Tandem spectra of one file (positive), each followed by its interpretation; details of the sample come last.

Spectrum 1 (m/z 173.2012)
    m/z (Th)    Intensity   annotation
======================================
      72.081          141    C4H10N+
     100.112         1000    C6H14N+
     128.143          562    C8H18N+
Which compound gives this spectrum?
C10H25N2+; most likely C10H24N2 as [M+H]+. No structure assigned. Likely class: Organonitrogen compounds. Estimated probability 0.98. RT 599 s.

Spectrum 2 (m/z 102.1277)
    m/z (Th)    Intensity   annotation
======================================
      57.070           28      C4H9+
      58.065           49     C3H8N+
      60.081          100    C3H10N+
      72.081           20    C4H10N+
      74.096          140    C4H12N+
     102.128         1000 C6H16N+ (precursor)
What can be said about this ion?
The ion is C6H16N+. Likely class: Organonitrogen compounds. Estimated probability 1.00. RT 580 s.

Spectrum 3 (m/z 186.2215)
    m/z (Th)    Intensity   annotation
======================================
      57.070           88      C4H9+
      62.929           40
      74.096           57    C4H12N+
     121.966          139
     130.159          182    C8H20N+
     186.222         1000 C12H28N+ (precursor)
Which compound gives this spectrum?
The ion is C12H28N+. Likely class: Organonitrogen compounds. Estimated probability 1.00. RT 580 s.

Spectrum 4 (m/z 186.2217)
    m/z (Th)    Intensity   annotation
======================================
      57.070          145      C4H9+
      62.016           31
      62.929           50
      74.097           73    C4H12N+
     121.966          136
     130.159          249    C8H20N+
     186.221         1000 C12H28N+ (precursor)
Identity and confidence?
The ion is C12H28N+. Likely class: Organonitrogen compounds. Estimated probability 1.00. RT 597 s.

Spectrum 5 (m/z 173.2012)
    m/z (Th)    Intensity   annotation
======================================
      55.054           55      C4H7+
      72.081          160    C4H10N+
     100.112         1000    C6H14N+
     128.143          527    C8H18N+
What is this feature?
C10H25N2+; most likely C10H24N2 as [M+H]+. No structure assigned. Likely class: Organonitrogen compounds. Estimated probability 0.98. RT 578 s.

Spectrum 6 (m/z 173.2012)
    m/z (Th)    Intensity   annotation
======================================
      55.054           55      C4H7+
      72.081          134    C4H10N+
     100.112         1000    C6H14N+
     128.143          492    C8H18N+
     173.200           48 C10H25N2+ (precursor)
What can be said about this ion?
C10H25N2+; most likely C10H24N2 as [M+H]+. No structure assigned. Likely class: Organonitrogen compounds. Estimated probability 0.98. RT 592 s.

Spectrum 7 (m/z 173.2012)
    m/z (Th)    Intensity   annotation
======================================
      72.081          110    C4H10N+
     100.112         1000    C6H14N+
     128.143          578    C8H18N+
     173.201           83 C10H25N2+ (precursor)
What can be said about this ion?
C10H25N2+; most likely C10H24N2 as [M+H]+. No structure assigned. Likely class: Organonitrogen compounds. Estimated probability 0.98. RT 585 s.

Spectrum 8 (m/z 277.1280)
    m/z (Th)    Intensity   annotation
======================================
     121.034           55
     129.018           90    C5H5O4+
     133.049          160    C5H9O4+
     157.049         1000    C7H9O4+
     191.016           57    C6H7O7+
     203.124           64
     253.812           66
Annotation?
Best structure, with high confidence: Triethyl citrate, CCOC(=O)CC(O)(CC(=O)OCC)C(=O)OCC (C12H20O7, [M+H]+). Likely class: Carboxylic acids and derivatives. Estimated probability 0.91. RT 592 s.
Possible structures for C12H20O7 [M+H]+ (probability): Triethyl citrate, CCOC(=O)CC(O)(CC(=O)OCC)C(=O)OCC (91%); other (9%)

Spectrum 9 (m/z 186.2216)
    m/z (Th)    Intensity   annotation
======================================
      57.070           81      C4H9+
      62.929           35
      74.096           46    C4H12N+
     107.134           23
     121.966          109
     130.159          165    C8H20N+
     186.222         1000 C12H28N+ (precursor)
What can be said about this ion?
The ion is C12H28N+. Likely class: Organonitrogen compounds. Estimated probability 1.00. RT 577 s.

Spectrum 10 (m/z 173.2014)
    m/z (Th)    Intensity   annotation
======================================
      55.054           59      C4H7+
      72.081          131    C4H10N+
      90.903           46
     100.112         1000    C6H14N+
     128.143          587    C8H18N+
     149.941           47
Identity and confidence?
C10H25N2+; most likely C10H24N2 as [M+H]+. No structure assigned. Likely class: Organonitrogen compounds. Estimated probability 0.98. RT 571 s.

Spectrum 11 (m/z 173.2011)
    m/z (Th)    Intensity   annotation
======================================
      55.055           51      C4H7+
      72.081          114    C4H10N+
     100.112         1000    C6H14N+
     128.143          628    C8H18N+
Annotation?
C10H25N2+; most likely C10H24N2 as [M+H]+. No structure assigned. Likely class: Organonitrogen compounds. Estimated probability 0.98. RT 582 s.

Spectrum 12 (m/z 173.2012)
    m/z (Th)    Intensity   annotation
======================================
      55.054           59      C4H7+
      72.081          119    C4H10N+
     100.112         1000    C6H14N+
     128.143          569    C8H18N+
Which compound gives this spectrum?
C10H25N2+; most likely C10H24N2 as [M+H]+. No structure assigned. Likely class: Organonitrogen compounds. Estimated probability 0.98. RT 596 s.

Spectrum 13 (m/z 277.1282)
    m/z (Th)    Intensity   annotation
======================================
      68.997           99     C3HO2+
      70.933           52
      91.991           67
     105.019          148    C3H5O4+
     111.007           87    C5H3O3+
     115.039           88    C5H7O3+
     129.018          117    C5H5O4+
     133.050          341    C5H9O4+
     157.049         1000    C7H9O4+
     182.161           91
What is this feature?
[M+H]+, C12H20O7, CCOC(=O)CC(O)(CC(=O)OCC)C(=O)OCC, Triethyl citrate [level 2]. Belongs to Organic acids and derivatives / Carboxylic acids and derivatives. RT 577 s.

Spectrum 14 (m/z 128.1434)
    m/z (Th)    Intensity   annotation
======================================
      59.902           65
      72.080          171    C4H10N+
      82.065          129
     100.076           82
     100.112          135    C6H14N+
     128.143         1000 C8H18N+ (precursor)
What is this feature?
The ion is C8H18N+. Estimated probability 0.99. RT 592 s.

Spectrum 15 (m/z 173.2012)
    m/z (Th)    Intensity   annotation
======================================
      55.054           45      C4H7+
      72.081          133    C4H10N+
      90.903           43
     100.112         1000    C6H14N+
     128.143          565    C8H18N+
     149.940           64
Identity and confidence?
C10H25N2+; most likely C10H24N2 as [M+H]+. No structure assigned. Likely class: Organonitrogen compounds. Estimated probability 0.98. RT 575 s.

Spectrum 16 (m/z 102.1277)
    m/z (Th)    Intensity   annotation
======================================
      57.070           35      C4H9+
      58.065           50     C3H8N+
      60.081          116    C3H10N+
      72.081           24    C4H10N+
      74.096          137    C4H12N+
     102.128         1000 C6H16N+ (precursor)
Identity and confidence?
The ion is C6H16N+. Likely class: Organonitrogen compounds. Estimated probability 1.00. RT 577 s.

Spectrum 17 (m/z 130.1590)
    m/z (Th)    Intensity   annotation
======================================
      57.070           79      C4H9+
      74.096          101    C4H12N+
      88.112          601    C5H14N+
     130.159         1000 C8H20N+ (precursor)
Identity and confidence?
The ion is C8H20N+. Likely class: Organonitrogen compounds. Possibly formed in the source. Estimated probability 1.00. RT 576 s.

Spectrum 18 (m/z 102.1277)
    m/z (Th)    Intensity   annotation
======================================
      57.070           36      C4H9+
      58.065           54     C3H8N+
      60.081          121    C3H10N+
      72.081           21    C4H10N+
      74.096          143    C4H12N+
     102.128         1000 C6H16N+ (precursor)
Which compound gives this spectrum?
The ion is C6H16N+. Likely class: Organonitrogen compounds. Estimated probability 1.00. RT 573 s.

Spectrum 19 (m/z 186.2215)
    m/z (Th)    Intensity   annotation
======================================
      57.070           76      C4H9+
      62.027           28
      66.895           31
      74.096           73    C4H12N+
     121.966           91
     130.159          237    C8H20N+
     155.109           34
     186.222         1000 C12H28N+ (precursor)
What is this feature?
The ion is C12H28N+. Likely class: Organonitrogen compounds. Estimated probability 1.00. RT 584 s.

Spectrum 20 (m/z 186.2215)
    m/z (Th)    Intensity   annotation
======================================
      57.070           98      C4H9+
      62.929           40
      74.096           41    C4H12N+
     121.966          132
     130.159          142    C8H20N+
     186.221         1000 C12H28N+ (precursor)
Best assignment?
The ion is C12H28N+. Likely class: Organonitrogen compounds. Estimated probability 1.00. RT 594 s.

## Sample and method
Organism or sample type: Mus musculus
Mass spectrometer: Q Exactive
Sample metadata: material: feces; method: Q Exactive; strain: C57BL/6J
Data set: Hyperglycemic Gut Antibiotic Resilience
